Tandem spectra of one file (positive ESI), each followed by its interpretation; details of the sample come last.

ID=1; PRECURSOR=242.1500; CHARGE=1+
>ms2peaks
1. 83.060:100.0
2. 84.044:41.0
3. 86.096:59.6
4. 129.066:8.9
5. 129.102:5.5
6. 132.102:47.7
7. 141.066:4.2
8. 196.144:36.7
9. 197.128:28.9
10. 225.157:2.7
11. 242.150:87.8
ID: Composition C11H20N3O3+; not identified further. Class: Carboxylic acids and derivatives. RT = 2.4 min.
Peak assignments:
242.150 precursor
197.128 C10H17N2O2+ (loss of CH3NO)
196.144 C10H18N3O+ (loss of CH2O2)
141.066 C6H9N2O2+
132.102 C6H14NO2+
129.102 C6H13N2O+
129.066 C5H9N2O2+
86.096 C5H12N+
84.044 C4H6NO+
83.060 C4H7N2+

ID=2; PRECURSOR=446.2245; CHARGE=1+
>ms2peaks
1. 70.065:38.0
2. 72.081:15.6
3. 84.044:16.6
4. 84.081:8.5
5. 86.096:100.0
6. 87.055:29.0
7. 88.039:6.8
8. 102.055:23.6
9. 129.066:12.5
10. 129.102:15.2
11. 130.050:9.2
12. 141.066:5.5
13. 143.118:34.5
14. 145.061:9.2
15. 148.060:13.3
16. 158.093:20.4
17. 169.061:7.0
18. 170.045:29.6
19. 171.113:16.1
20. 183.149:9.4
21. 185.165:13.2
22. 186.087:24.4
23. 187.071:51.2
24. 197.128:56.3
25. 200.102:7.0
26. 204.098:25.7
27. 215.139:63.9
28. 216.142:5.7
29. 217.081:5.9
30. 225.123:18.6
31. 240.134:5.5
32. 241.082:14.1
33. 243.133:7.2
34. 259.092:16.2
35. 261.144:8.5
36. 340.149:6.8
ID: Likely formula C18H31N5O8 ([M+H]+, ion C18H32N5O8+). RT = 2.4 min.
Peak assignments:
261.144 C11H21N2O5+
259.092 C10H15N2O6+
243.133 C11H19N2O4+
241.082 C10H13N2O5+
240.134 C11H18N3O3+
225.123 C11H17N2O3+
217.081 C8H13N2O5+
215.139 C10H19N2O3+
204.098 C7H14N3O4+
200.102 C8H14N3O3+
197.128 C10H17N2O2+
187.071 C7H11N2O4+
186.087 C7H12N3O3+
185.165 C10H21N2O+
183.149 C10H19N2O+
171.113 C8H15N2O2+
170.045 C7H8NO4+
169.061 C7H9N2O3+
158.093 C6H12N3O2+
148.060 C5H10NO4+
145.061 C5H9N2O3+
143.118 C7H15N2O+
141.066 C6H9N2O2+
130.050 C5H8NO3+
129.102 C6H13N2O+
129.066 C5H9N2O2+
102.055 C4H8NO2+
88.039 C3H6NO2+
87.055 C3H7N2O+
86.096 C5H12N+
84.081 C5H10N+
84.044 C4H6NO+
72.081 C4H10N+
70.065 C4H8N+

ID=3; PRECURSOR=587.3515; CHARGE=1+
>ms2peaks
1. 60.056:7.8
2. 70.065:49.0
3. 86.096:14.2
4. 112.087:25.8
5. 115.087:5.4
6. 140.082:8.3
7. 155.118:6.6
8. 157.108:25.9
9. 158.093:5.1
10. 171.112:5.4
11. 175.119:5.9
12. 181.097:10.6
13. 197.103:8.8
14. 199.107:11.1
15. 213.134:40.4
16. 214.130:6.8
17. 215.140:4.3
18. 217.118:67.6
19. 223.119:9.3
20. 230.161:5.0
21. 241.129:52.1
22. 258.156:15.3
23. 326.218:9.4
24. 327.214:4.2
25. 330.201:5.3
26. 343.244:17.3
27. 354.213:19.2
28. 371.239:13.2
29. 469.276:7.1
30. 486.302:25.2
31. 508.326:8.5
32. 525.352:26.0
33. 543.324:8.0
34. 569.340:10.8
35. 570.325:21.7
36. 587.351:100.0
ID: Likely formula C25H46N8O8 ([M+H]+, ion C25H47N8O8+). RT = 2.4 min.
Possible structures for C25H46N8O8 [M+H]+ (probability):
CC(C)CC(NC(=O)C(NC(=O)C(N)CCCNC(=N)N)C(C)O)C(=O)N1CCCC1C(=O)NC(C(=O)O)C(C)O (in silico) 6%
CCC(C)C(NC(=O)C(NC(=O)C(N)CCCNC(=N)N)C(C)O)C(=O)N1CCCC1C(=O)NC(C(=O)O)C(C)O (in silico) 4%
other 90%
Peak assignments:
587.351 precursor
570.325 C25H44N7O8+ (loss of NH3)
569.340 C25H45N8O7+ (loss of H2O)
543.324 C23H43N8O7+ (loss of C2H4O)
525.352 C24H45N8O5+ (loss of CH2O3)
508.326 C24H42N7O5+ (loss of CH5NO3)
486.302 C21H40N7O6+
469.276 C21H37N6O6+
343.244 C15H31N6O3+
327.214 C14H27N6O3+
258.156 C10H20N5O3+
241.129 C10H17N4O3+
230.161 C9H20N5O2+
223.119 C10H15N4O2+
217.118 C9H17N2O4+
214.130 C8H16N5O2+
213.134 C9H17N4O2+
199.107 C9H15N2O3+
197.103 C8H13N4O2+
181.097 C9H13N2O2+
175.119 C6H15N4O2+
171.112 C8H15N2O2+
158.093 C6H12N3O2+
157.108 C6H13N4O+
155.118 C8H15N2O+
140.082 C6H10N3O+
115.087 C5H11N2O+
112.087 C5H10N3+
86.096 C5H12N+
70.065 C4H8N+

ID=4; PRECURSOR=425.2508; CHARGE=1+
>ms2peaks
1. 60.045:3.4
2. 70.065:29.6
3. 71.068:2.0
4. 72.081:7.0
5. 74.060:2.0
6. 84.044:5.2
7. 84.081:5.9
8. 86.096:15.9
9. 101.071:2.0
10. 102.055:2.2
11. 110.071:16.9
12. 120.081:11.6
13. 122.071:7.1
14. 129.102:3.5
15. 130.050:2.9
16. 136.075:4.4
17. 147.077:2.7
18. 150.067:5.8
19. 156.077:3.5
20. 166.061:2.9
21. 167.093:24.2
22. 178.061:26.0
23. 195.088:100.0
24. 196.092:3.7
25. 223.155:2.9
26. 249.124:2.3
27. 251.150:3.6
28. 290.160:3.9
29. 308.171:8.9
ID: Likely formula C19H32N6O5 ([M+H]+, ion C19H33N6O5+). RT = 2.4 min.
Possible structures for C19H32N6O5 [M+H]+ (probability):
CC(C)CC(NC(=O)C(Cc1cnc[nH]1)NC(=O)CN)C(=O)NC(C(=O)O)C(C)C (in silico) 8%
CCC(C)C(NC(=O)C(Cc1cnc[nH]1)NC(=O)CN)C(=O)NC(C(=O)O)C(C)C (in silico) 6%
other 86%
Peak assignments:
308.171 C14H22N5O3+
195.088 C8H11N4O2+
178.061 C8H8N3O2+
167.093 C7H11N4O+
150.067 C7H8N3O+
136.075 C8H10NO+
122.071 C6H8N3+
120.081 C8H10N+
110.071 C5H8N3+
86.096 C5H12N+
84.081 C5H10N+
84.044 C4H6NO+
72.081 C4H10N+
70.065 C4H8N+

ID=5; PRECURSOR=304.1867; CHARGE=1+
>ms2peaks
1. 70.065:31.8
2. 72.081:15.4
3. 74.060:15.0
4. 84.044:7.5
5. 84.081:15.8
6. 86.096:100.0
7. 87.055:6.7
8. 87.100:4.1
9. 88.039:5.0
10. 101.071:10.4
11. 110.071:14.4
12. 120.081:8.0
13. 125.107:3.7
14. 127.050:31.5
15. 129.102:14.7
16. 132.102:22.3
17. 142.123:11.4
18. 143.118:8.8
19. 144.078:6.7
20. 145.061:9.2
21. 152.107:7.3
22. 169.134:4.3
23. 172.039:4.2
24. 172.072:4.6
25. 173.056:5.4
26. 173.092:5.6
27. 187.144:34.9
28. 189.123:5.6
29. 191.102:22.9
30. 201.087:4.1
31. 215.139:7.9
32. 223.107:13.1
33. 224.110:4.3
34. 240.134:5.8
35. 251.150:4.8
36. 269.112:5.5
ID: Likely formula C13H25N3O5 ([M+H]+, ion C13H26N3O5+). RT = 2.4 min.
Peak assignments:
240.134 C11H18N3O3+ (loss of C2H8O2)
223.107 C11H15N2O3+ (loss of C2H11NO2)
215.139 C10H19N2O3+ (loss of C3H7NO2)
201.087 C8H13N2O4+
191.102 C7H15N2O4+
189.123 C8H17N2O3+
187.144 C9H19N2O2+
173.092 C7H13N2O3+
173.056 C6H9N2O4+
172.072 C6H10N3O3+
169.134 C9H17N2O+
152.107 C9H14NO+
145.061 C5H9N2O3+
143.118 C7H15N2O+
142.123 C8H16NO+
132.102 C6H14NO2+
129.102 C6H13N2O+
127.050 C5H7N2O2+
120.081 C8H10N+
110.071 C5H8N3+
101.071 C4H9N2O+
88.039 C3H6NO2+
87.055 C3H7N2O+
86.096 C5H12N+
84.081 C5H10N+
84.044 C4H6NO+
74.060 C3H8NO+
72.081 C4H10N+
70.065 C4H8N+

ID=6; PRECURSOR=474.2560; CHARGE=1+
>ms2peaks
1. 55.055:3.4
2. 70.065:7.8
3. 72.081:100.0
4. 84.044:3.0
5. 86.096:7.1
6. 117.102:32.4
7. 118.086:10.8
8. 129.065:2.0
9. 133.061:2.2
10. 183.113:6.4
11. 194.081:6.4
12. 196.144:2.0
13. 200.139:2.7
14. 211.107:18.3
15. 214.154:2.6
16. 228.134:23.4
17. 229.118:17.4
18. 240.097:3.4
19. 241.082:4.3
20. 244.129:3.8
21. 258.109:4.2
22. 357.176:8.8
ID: Likely formula C20H35N5O8 ([M+H]+, ion C20H36N5O8+). RT = 2.4 min.
Possible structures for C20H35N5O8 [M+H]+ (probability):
CC(C)C(N)C(=O)NC(CCC(N)=O)C(=O)NC(CCC(=O)O)C(=O)NC(C(=O)O)C(C)C (in silico) 15%
CC(C)C(N)C(=O)NC(CCC(=O)O)C(=O)NC(CCC(N)=O)C(=O)NC(C(=O)O)C(C)C 6%
other 79%
Peak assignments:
357.176 C15H25N4O6+
258.109 C10H16N3O5+
241.082 C10H13N2O5+
229.118 C10H17N2O4+
228.134 C10H18N3O3+
211.107 C10H15N2O3+
194.081 C10H12NO3+
183.113 C9H15N2O2+
118.086 C5H12NO2+
117.102 C5H13N2O+
86.096 C5H12N+
72.081 C4H10N+
70.065 C4H8N+

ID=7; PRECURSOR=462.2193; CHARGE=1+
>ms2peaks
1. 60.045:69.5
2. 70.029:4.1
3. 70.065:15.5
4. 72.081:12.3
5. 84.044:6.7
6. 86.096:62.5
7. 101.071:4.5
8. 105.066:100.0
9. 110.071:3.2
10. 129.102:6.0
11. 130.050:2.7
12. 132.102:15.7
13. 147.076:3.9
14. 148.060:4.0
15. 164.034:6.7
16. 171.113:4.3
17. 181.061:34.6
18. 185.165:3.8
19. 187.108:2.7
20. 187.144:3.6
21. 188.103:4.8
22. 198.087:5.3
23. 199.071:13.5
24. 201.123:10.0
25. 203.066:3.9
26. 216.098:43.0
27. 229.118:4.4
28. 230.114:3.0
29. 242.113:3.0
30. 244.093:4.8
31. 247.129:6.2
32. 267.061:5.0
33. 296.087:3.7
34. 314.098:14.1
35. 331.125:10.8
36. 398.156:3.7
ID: Likely formula C18H31N5O9 ([M+H]+, ion C18H32N5O9+). RT = 2.4 min.
Possible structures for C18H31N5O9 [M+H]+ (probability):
CCC(C)C(NC(=O)C(CC(=O)O)NC(=O)C(CCC(N)=O)NC(=O)C(N)CO)C(=O)O (in silico) 9%
CC(C)CC(NC(=O)C(CC(=O)O)NC(=O)C(CCC(N)=O)NC(=O)C(N)CO)C(=O)O (in silico) 4%
other 87%
Peak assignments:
331.125 C12H19N4O7+
314.098 C12H16N3O7+
247.129 C10H19N2O5+
244.093 C9H14N3O5+
229.118 C10H17N2O4+
216.098 C8H14N3O4+
201.123 C9H17N2O3+
199.071 C8H11N2O4+
198.087 C8H12N3O3+
188.103 C7H14N3O3+
181.061 C8H9N2O3+
171.113 C8H15N2O2+
164.034 C8H6NO3+
132.102 C6H14NO2+
129.102 C6H13N2O+
105.066 C3H9N2O2+
101.071 C4H9N2O+
86.096 C5H12N+
84.044 C4H6NO+
72.081 C4H10N+
70.065 C4H8N+
70.029 C3H4NO+
60.045 C2H6NO+

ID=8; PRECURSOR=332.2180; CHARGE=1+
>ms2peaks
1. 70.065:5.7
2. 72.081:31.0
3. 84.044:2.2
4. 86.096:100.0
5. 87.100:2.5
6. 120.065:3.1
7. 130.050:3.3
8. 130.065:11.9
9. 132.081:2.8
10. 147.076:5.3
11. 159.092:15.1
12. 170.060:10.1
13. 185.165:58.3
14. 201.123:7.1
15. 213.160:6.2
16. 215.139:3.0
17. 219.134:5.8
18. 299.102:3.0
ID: Likely formula C15H29N3O5 ([M+H]+, ion C15H30N3O5+). RT = 2.4 min.
Peak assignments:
219.134 C9H19N2O4+
213.160 C11H21N2O2+
201.123 C9H17N2O3+
185.165 C10H21N2O+
170.060 C11H8NO+
159.092 C10H11N2+
147.076 C5H11N2O3+
130.065 C9H8N+
86.096 C5H12N+
72.081 C4H10N+
70.065 C4H8N+

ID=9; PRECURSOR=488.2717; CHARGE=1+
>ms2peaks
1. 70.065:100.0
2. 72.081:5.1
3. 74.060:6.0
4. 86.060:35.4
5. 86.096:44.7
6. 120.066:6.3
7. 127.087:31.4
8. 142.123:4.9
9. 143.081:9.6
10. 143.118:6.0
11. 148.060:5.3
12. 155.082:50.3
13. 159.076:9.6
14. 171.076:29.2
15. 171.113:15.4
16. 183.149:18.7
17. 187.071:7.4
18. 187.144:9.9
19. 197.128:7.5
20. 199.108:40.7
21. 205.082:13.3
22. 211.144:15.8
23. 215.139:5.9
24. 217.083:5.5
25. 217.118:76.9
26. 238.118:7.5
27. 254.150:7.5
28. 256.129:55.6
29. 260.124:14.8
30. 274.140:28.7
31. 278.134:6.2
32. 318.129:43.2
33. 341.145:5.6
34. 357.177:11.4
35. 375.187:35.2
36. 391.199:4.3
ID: Likely formula C21H37N5O8 ([M+H]+, ion C21H38N5O8+). Class: Polypeptides. RT = 2.5 min.
Peak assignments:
391.199 C19H27N4O5+ (loss of C2H11NO3)
375.187 C15H27N4O7+
357.177 C15H25N4O6+
341.145 C14H21N4O6+
318.129 C12H20N3O7+
278.134 C10H20N3O6+
274.140 C11H20N3O5+
260.124 C10H18N3O5+
256.129 C11H18N3O4+
254.150 C12H20N3O3+
238.118 C11H16N3O3+
217.118 C9H17N2O4+
215.139 C10H19N2O3+
211.144 C11H19N2O2+
205.082 C7H13N2O5+
199.108 C9H15N2O3+
197.128 C10H17N2O2+
187.144 C9H19N2O2+
187.071 C7H11N2O4+
183.149 C10H19N2O+
171.113 C8H15N2O2+
171.076 C7H11N2O3+
159.076 C6H11N2O3+
155.082 C7H11N2O2+
148.060 C5H10NO4+
143.118 C7H15N2O+
143.081 C6H11N2O2+
142.123 C8H16NO+
127.087 C6H11N2O+
120.066 C4H10NO3+
86.096 C5H12N+
86.060 C4H8NO+
74.060 C3H8NO+
72.081 C4H10N+
70.065 C4H8N+

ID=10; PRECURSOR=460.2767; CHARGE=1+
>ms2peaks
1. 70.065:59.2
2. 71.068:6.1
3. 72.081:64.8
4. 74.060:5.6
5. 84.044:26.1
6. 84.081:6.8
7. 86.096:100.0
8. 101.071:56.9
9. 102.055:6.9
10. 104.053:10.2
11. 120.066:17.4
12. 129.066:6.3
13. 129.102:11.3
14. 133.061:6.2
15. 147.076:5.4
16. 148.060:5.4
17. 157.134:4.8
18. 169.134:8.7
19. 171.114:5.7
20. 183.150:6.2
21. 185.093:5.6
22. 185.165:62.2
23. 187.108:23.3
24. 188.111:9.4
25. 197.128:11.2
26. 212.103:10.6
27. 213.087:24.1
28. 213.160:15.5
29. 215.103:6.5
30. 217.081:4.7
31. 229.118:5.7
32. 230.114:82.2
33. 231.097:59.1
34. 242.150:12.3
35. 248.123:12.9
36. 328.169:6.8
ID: Likely formula C20H37N5O7 ([M+H]+, ion C20H38N5O7+). RT = 2.5 min.
Peak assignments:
248.123 C9H18N3O5+
242.150 C11H20N3O3+
231.097 C9H15N2O5+
230.114 C9H16N3O4+
229.118 C10H17N2O4+
217.081 C8H13N2O5+
215.103 C9H15N2O4+
213.160 C11H21N2O2+
213.087 C9H13N2O4+
212.103 C9H14N3O3+
197.128 C10H17N2O2+
187.108 C8H15N2O3+
185.165 C10H21N2O+
185.093 C8H13N2O3+
183.150 C10H19N2O+
171.114 C8H15N2O2+
169.134 C9H17N2O+
157.134 C8H17N2O+
148.060 C5H10NO4+
147.076 C5H11N2O3+
133.061 C4H9N2O3+
129.102 C6H13N2O+
129.066 C5H9N2O2+
120.066 C4H10NO3+
102.055 C4H8NO2+
101.071 C4H9N2O+
86.096 C5H12N+
84.081 C5H10N+
84.044 C4H6NO+
74.060 C3H8NO+
72.081 C4H10N+
70.065 C4H8N+

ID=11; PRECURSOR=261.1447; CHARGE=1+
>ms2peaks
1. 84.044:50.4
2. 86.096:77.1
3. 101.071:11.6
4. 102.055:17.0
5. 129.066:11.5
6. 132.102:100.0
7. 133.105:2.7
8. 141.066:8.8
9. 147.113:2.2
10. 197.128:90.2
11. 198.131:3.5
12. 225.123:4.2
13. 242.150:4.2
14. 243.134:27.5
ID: Likely formula C11H20N2O5 ([M+H]+, ion C11H21N2O5+). RT = 2.5 min.
Possible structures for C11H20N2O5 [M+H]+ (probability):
glutamylisoleucine, CCC(C)C(NC(=O)C(N)CCC(=O)O)C(=O)O 43%
Glu-Leu, CC(C)CC(NC(=O)C(N)CCC(=O)O)C(=O)O 3%
gamma-Glu-Ile, CCC(C)C(NC(=O)CCC(N)C(=O)O)C(=O)O 3%
other 51%
Peak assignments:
243.134 C11H19N2O4+ (loss of H2O)
225.123 C11H17N2O3+ (loss of 2 H2O)
197.128 C10H17N2O2+ (loss of CH2O2 + H2O)
141.066 C6H9N2O2+
132.102 C6H14NO2+
129.066 C5H9N2O2+
102.055 C4H8NO2+
101.071 C4H9N2O+
86.096 C5H12N+
84.044 C4H6NO+

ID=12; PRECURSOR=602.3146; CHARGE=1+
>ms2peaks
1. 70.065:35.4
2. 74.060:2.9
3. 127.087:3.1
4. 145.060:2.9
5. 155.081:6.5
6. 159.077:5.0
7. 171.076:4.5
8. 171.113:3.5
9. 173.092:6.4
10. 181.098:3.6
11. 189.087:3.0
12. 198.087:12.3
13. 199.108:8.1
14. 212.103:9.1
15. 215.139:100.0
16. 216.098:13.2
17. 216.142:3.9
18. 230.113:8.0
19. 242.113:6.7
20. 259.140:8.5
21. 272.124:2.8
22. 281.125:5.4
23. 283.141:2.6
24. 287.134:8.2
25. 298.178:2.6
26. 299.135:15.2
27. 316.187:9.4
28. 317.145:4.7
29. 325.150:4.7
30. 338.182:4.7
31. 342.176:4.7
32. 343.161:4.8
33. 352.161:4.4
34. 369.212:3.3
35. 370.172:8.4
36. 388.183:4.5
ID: Likely formula C25H43N7O10 ([M+H]+, ion C25H44N7O10+). RT = 2.5 min.
Peak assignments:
388.183 C15H26N5O7+
343.161 C14H23N4O6+
325.150 C14H21N4O5+
299.135 C12H19N4O5+
281.125 C12H17N4O4+
259.140 C10H19N4O4+
242.113 C10H16N3O4+
230.113 C9H16N3O4+
216.098 C8H14N3O4+
215.139 C10H19N2O3+
212.103 C9H14N3O3+
199.108 C9H15N2O3+
198.087 C8H12N3O3+
173.092 C7H13N2O3+
171.076 C7H11N2O3+
159.077 C6H11N2O3+
155.081 C7H11N2O2+
70.065 C4H8N+

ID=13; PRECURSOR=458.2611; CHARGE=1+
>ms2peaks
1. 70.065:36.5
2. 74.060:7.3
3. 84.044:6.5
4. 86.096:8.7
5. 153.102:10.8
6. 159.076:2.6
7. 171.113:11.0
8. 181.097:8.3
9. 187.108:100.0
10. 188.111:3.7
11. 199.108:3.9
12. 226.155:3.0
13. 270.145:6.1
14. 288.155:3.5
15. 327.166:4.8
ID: Likely formula C20H35N5O7 ([M+H]+, ion C20H36N5O7+). Class: Polypeptides. RT = 2.5 min.
Peak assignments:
327.166 C14H23N4O5+
270.145 C12H20N3O4+
187.108 C8H15N2O3+
181.097 C9H13N2O2+
171.113 C8H15N2O2+
153.102 C8H13N2O+
86.096 C5H12N+
84.044 C4H6NO+
74.060 C3H8NO+
70.065 C4H8N+

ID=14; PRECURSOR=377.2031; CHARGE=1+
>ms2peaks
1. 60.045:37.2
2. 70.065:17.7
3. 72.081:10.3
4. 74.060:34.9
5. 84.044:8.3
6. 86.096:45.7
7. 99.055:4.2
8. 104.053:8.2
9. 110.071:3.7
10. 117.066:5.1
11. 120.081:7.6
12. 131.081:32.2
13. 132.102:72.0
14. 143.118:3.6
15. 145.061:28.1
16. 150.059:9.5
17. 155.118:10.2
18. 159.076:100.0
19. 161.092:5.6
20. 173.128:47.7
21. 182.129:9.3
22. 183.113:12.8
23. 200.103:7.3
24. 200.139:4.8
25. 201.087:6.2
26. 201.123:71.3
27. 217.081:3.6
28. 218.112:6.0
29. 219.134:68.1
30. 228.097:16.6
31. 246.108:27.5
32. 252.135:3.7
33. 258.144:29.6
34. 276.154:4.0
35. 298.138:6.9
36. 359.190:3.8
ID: Likely formula C15H28N4O7 ([M+H]+, ion C15H29N4O7+). RT = 2.5 min.
Peak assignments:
258.144 C11H20N3O4+
246.108 C9H16N3O5+
228.097 C9H14N3O4+
219.134 C9H19N2O4+
201.123 C9H17N2O3+
201.087 C8H13N2O4+
200.139 C9H18N3O2+
200.103 C8H14N3O3+
183.113 C9H15N2O2+
182.129 C9H16N3O+
173.128 C8H17N2O2+
161.092 C6H13N2O3+
159.076 C6H11N2O3+
155.118 C8H15N2O+
145.061 C5H9N2O3+
132.102 C6H14NO2+
131.081 C5H11N2O2+
120.081 C8H10N+
117.066 C4H9N2O2+
99.055 C4H7N2O+
86.096 C5H12N+
84.044 C4H6NO+
74.060 C3H8NO+
72.081 C4H10N+
70.065 C4H8N+
60.045 C2H6NO+

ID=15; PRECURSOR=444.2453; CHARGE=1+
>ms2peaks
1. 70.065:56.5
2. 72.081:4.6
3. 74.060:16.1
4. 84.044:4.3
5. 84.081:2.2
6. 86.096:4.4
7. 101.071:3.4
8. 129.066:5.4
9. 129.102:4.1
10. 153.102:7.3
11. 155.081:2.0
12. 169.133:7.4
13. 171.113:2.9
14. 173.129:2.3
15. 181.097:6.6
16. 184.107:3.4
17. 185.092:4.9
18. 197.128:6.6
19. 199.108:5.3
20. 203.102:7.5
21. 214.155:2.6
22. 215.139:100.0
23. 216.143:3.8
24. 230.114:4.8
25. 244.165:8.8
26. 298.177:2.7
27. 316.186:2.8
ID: Likely formula C19H33N5O7 ([M+H]+, ion C19H34N5O7+). RT = 2.5 min.
Possible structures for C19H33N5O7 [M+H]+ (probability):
CC(NC(=O)CN)C(=O)NC(C(=O)N1CCCC1C(=O)NC(C(=O)O)C(C)C)C(C)O (in silico) 13%
CC(C)C(NC(=O)C1CCCN1C(=O)C(NC(=O)C(N)CCC(N)=O)C(C)O)C(=O)O (in silico) 3%
other 84%
Peak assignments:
244.165 C11H22N3O3+
230.114 C9H16N3O4+
215.139 C10H19N2O3+
203.102 C8H15N2O4+
199.108 C9H15N2O3+
197.128 C10H17N2O2+
185.092 C8H13N2O3+
181.097 C9H13N2O2+
169.133 C9H17N2O+
153.102 C8H13N2O+
129.102 C6H13N2O+
129.066 C5H9N2O2+
86.096 C5H12N+
84.044 C4H6NO+
74.060 C3H8NO+
72.081 C4H10N+
70.065 C4H8N+

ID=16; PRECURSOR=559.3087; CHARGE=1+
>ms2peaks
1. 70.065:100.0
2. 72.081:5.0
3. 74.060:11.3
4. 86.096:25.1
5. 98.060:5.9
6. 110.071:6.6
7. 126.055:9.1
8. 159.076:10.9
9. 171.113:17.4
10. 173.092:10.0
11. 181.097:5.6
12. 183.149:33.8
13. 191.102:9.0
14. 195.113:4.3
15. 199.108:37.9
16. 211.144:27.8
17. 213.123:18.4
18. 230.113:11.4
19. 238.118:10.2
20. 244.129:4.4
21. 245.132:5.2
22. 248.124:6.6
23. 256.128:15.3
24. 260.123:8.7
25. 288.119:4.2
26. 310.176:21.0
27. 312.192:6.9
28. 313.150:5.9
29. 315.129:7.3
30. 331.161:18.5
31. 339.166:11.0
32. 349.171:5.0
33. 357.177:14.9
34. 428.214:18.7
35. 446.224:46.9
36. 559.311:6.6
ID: Likely formula C24H42N6O9 ([M+H]+, ion C24H43N6O9+). Class: Polypeptides. RT = 2.5 min.
Peak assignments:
559.311 precursor
446.224 C18H32N5O8+
428.214 C18H30N5O7+
357.177 C15H25N4O6+
349.171 C13H25N4O7+
339.166 C15H23N4O5+
331.161 C13H23N4O6+
315.129 C12H19N4O6+
313.150 C13H21N4O5+
312.192 C15H26N3O4+
310.176 C15H24N3O4+
288.119 C11H18N3O6+
260.123 C10H18N3O5+
256.128 C11H18N3O4+
248.124 C9H18N3O5+
245.132 C19H17+
244.129 C10H18N3O4+
238.118 C11H16N3O3+
230.113 C9H16N3O4+
213.123 C10H17N2O3+
211.144 C11H19N2O2+
199.108 C9H15N2O3+
195.113 C10H15N2O2+
191.102 C7H15N2O4+
183.149 C10H19N2O+
181.097 C9H13N2O2+
173.092 C7H13N2O3+
171.113 C8H15N2O2+
159.076 C6H11N2O3+
126.055 C6H8NO2+
110.071 C5H8N3+
98.060 C5H8NO+
86.096 C5H12N+
74.060 C3H8NO+
72.081 C4H10N+
70.065 C4H8N+

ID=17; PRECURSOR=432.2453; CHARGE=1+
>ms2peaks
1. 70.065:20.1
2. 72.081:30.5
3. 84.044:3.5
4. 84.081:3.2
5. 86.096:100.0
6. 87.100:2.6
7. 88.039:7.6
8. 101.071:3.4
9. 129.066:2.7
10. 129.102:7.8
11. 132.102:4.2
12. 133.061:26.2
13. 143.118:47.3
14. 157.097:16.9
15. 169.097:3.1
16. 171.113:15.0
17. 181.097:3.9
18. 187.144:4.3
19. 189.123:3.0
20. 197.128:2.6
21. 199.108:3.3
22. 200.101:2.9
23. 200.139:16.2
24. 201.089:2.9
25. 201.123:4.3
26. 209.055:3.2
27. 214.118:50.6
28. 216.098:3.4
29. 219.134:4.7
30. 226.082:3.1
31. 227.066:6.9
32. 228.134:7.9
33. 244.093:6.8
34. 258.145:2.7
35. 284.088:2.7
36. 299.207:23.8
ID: Likely formula C18H33N5O7 ([M+H]+, ion C18H34N5O7+). RT = 2.5 min.
Peak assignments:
299.207 C14H27N4O3+
244.093 C9H14N3O5+
228.134 C10H18N3O3+
227.066 C9H11N2O5+
219.134 C9H19N2O4+
214.118 C9H16N3O3+
201.123 C9H17N2O3+
200.139 C9H18N3O2+
187.144 C9H19N2O2+
171.113 C8H15N2O2+
157.097 C7H13N2O2+
143.118 C7H15N2O+
133.061 C4H9N2O3+
132.102 C6H14NO2+
129.102 C6H13N2O+
88.039 C3H6NO2+
86.096 C5H12N+
72.081 C4H10N+
70.065 C4H8N+

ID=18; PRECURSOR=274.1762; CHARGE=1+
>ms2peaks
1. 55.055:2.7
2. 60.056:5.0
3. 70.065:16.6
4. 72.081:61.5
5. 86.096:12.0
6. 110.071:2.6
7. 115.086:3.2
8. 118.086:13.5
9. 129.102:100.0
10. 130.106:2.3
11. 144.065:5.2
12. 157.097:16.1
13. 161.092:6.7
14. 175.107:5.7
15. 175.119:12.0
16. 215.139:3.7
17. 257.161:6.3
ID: Likely formula C12H23N3O4 ([M+H]+, ion C12H24N3O4+). RT = 2.5 min.
Possible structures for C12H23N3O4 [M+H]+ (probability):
Gly-Val-Val, CC(C)C(NC(=O)C(NC(=O)CN)C(C)C)C(=O)O 45%
Val-Gly-Val, CC(C)C(N)C(=O)NCC(=O)NC(C(=O)O)C(C)C 5%
other 50%
Peak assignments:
175.107 C7H15N2O3+ (loss of C5H9NO)
161.092 C6H13N2O3+
157.097 C7H13N2O2+
144.065 C6H10NO3+
129.102 C6H13N2O+
118.086 C5H12NO2+
86.096 C5H12N+
72.081 C4H10N+
70.065 C4H8N+

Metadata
Source given for the study: Mammalia
MS platform: Q Exactive
Material: in vitro digested food
Method: LC-MS/MS, Q Exactive, DDA
Extract: 50% methanol
Data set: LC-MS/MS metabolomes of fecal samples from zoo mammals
Tags: Feces
Accession: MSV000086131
